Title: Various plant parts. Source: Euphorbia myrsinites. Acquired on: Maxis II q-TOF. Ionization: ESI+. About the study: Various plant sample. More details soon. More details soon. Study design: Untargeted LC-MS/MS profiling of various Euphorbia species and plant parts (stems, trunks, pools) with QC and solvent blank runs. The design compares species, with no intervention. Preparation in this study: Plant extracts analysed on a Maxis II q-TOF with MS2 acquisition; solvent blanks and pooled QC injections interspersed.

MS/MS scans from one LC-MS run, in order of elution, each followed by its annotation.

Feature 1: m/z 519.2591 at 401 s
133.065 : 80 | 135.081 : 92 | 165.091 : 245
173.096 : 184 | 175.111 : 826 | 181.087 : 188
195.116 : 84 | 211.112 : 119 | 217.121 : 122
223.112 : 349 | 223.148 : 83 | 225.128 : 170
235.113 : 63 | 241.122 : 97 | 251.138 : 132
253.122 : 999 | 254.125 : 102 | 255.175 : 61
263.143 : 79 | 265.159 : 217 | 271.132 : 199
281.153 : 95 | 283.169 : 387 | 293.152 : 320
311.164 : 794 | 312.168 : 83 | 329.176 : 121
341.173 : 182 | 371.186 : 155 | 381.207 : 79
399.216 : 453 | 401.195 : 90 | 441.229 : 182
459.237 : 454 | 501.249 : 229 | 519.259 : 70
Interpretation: C28H39O9+; most likely C28H38O9 as [M+H]+. No structure assigned. Estimated probability 0.92.
Peaks: 519.259 = C28H39O9+ (precursor) | 459.237 = C26H35O7+ (loss of C2H4O2) | 401.195 = C23H29O6+ (loss of C5H10O3) | 399.216 = C24H31O5+ (loss of C4H8O4) | 341.173 = C21H25O4+ (loss of C7H14O5) | 311.164 = C20H23O3+ | 293.152 = C20H21O2+ | 283.169 = C19H23O2+ | 281.153 = C19H21O2+ | 271.132 = C17H19O3+ | 265.159 = C19H21O+ | 263.143 = C19H19O+ | 253.122 = C17H17O2+ | 241.122 = C16H17O2+ | 223.148 = C17H19+ | 223.112 = C16H15O+ | 217.121 = C14H17O2+ | 211.112 = C15H15O+ | 195.116 = C15H15+ | 175.111 = C12H15O+ | 173.096 = C12H13O+ | 165.091 = C10H13O2+ | 135.081 = C9H11O+ | 133.065 = C9H9O+

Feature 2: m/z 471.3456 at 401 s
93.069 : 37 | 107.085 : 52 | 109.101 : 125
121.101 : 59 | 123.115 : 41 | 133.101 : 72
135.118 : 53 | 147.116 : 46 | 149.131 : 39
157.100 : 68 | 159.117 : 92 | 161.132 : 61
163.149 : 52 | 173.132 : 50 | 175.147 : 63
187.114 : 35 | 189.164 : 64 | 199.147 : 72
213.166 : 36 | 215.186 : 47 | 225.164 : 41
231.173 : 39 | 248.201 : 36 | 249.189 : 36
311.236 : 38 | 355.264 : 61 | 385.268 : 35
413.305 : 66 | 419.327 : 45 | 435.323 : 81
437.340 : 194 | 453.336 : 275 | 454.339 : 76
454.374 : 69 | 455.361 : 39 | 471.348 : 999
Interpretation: The ion is C30H47O4+. Estimated probability 0.98.
Peaks: 471.348 = C30H47O4+ (precursor) | 453.336 = C30H45O3+ (loss of H2O) | 435.323 = C30H43O2+ (loss of 2 H2O) | 413.305 = C27H41O3+ (loss of C3H6O) | 311.236 = C22H31O+ (loss of C8H16O3) | 231.173 = C16H23O+ | 225.164 = C17H21+ | 199.147 = C15H19+ | 189.164 = C14H21+ | 175.147 = C13H19+ | 173.132 = C13H17+ | 159.117 = C12H15+ | 157.100 = C12H13+ | 147.116 = C11H15+ | 109.101 = C8H13+ | 107.085 = C8H11+ | 93.069 = C7H9+

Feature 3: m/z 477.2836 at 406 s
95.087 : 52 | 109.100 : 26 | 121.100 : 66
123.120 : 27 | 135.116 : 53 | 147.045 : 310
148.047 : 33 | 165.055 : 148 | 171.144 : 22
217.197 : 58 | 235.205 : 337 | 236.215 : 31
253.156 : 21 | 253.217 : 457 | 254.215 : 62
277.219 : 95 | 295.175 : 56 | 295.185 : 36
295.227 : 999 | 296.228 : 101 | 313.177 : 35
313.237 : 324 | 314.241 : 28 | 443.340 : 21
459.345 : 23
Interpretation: The ion is C27H41O7+. This ion alone may not settle the call. Estimated probability 0.90.
Peaks: 313.237 = C18H33O4+ (loss of C9H8O3) | 295.227 = C18H31O3+ (loss of C9H10O4) | 295.175 = C13H27O7+ (loss of C14H14) | 235.205 = C16H27O+ | 135.116 = C10H15+

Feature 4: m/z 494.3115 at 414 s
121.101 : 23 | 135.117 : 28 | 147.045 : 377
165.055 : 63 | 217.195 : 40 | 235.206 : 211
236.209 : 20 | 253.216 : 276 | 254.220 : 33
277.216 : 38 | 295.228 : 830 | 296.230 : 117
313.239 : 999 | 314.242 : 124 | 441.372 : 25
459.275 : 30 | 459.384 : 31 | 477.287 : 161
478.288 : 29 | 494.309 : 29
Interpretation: The ion is C27H44NO7+. Estimated probability 0.94.
Peaks: 494.309 = C27H44NO7+ (precursor) | 313.239 = C21H31NO+• | 295.228 = C21H29N+• | 253.216 = C16H29O2+ | 235.206 = C16H27O+ | 217.195 = C16H25+

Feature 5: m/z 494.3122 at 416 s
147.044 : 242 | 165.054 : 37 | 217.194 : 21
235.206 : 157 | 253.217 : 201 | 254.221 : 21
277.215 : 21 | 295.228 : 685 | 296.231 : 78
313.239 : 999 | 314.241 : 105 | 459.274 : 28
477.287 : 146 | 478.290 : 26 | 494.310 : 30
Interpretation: The ion is C27H44NO7+. Estimated probability 0.94.
Peaks: 494.310 = C27H44NO7+ (precursor) | 313.239 = C21H31NO+• | 295.228 = C21H29N+• | 147.044 = C9H7O2+

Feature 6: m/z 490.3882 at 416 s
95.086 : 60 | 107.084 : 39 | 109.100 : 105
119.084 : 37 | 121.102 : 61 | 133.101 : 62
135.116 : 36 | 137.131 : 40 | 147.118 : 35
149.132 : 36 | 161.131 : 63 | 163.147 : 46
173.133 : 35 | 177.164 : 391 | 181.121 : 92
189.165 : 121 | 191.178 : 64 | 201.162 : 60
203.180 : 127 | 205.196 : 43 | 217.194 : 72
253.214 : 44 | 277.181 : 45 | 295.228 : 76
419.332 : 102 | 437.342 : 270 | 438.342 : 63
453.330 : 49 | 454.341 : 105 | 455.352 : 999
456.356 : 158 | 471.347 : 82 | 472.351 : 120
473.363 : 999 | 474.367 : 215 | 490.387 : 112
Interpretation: C30H52NO4+; most likely C30H48O4 as [M+NH4]+. No structure assigned. Estimated probability 0.97.
Peaks: 490.387 = C30H52NO4+ (precursor) | 473.363 = C30H49O4+ (loss of NH3) | 472.351 = C30H48O4+• | 455.352 = C30H47O3+ (loss of H2O + NH3) | 454.341 = C30H46O3+• | 253.214 = C16H29O2+ | 217.194 = C16H25+ | 203.180 = C15H23+ | 201.162 = C15H21+ | 191.178 = C14H23+ | 181.121 = C11H17O2+ | 163.147 = C12H19+ | 109.100 = C8H13+

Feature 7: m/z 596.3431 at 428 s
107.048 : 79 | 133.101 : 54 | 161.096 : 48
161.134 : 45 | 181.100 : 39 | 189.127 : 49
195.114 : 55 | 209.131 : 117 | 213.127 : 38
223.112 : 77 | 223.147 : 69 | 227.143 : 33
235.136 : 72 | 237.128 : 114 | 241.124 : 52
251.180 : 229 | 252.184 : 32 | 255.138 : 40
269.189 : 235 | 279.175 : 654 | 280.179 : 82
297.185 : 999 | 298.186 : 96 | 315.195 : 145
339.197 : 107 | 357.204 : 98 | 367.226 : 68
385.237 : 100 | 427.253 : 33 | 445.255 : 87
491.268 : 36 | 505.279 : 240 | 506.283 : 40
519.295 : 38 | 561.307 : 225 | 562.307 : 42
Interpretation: C31H50NO10+; most likely C31H46O10 as [M+NH4]+. No structure assigned. Estimated probability 0.99.
Peaks: 561.307 = C31H45O9+ (loss of H2O + NH3) | 505.279 = C28H41O8+ (loss of C3H9NO2) | 445.255 = C26H37O6+ (loss of C5H13NO4) | 385.237 = C24H33O4+ | 357.204 = C22H29O4+ | 315.195 = C20H27O3+ | 297.185 = C20H25O2+ | 269.189 = C19H25O+ | 237.128 = C17H17O+ | 223.147 = C17H19+ | 223.112 = C16H15O+ | 209.131 = C16H17+ | 189.127 = C13H17O+ | 161.096 = C11H13O+ | 107.048 = C7H7O+

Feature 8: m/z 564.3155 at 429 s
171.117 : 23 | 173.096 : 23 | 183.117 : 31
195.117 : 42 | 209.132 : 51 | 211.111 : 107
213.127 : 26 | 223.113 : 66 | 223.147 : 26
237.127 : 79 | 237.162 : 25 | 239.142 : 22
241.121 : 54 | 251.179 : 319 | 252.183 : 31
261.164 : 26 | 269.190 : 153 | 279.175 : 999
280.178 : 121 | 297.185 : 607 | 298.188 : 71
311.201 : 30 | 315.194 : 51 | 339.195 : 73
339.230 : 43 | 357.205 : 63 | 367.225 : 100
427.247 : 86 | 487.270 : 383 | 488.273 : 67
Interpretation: C30H46NO9+; most likely C30H42O9 as [M+NH4]+. No structure assigned. Class: Prenol lipids. Estimated probability 0.99.
Peaks: 427.247 = C26H35O5+ (loss of C4H11NO4) | 367.225 = C24H31O3+ (loss of C6H15NO6) | 357.205 = C22H29O4+ | 339.230 = C23H31O2+ | 339.195 = C22H27O3+ | 315.194 = C20H27O3+ | 297.185 = C20H25O2+ | 279.175 = C20H23O+ | 269.190 = C19H25O+ | 251.179 = C19H23+ | 241.121 = C16H17O2+ | 237.127 = C17H17O+ | 211.111 = C15H15O+ | 209.132 = C16H17+ | 195.117 = C15H15+
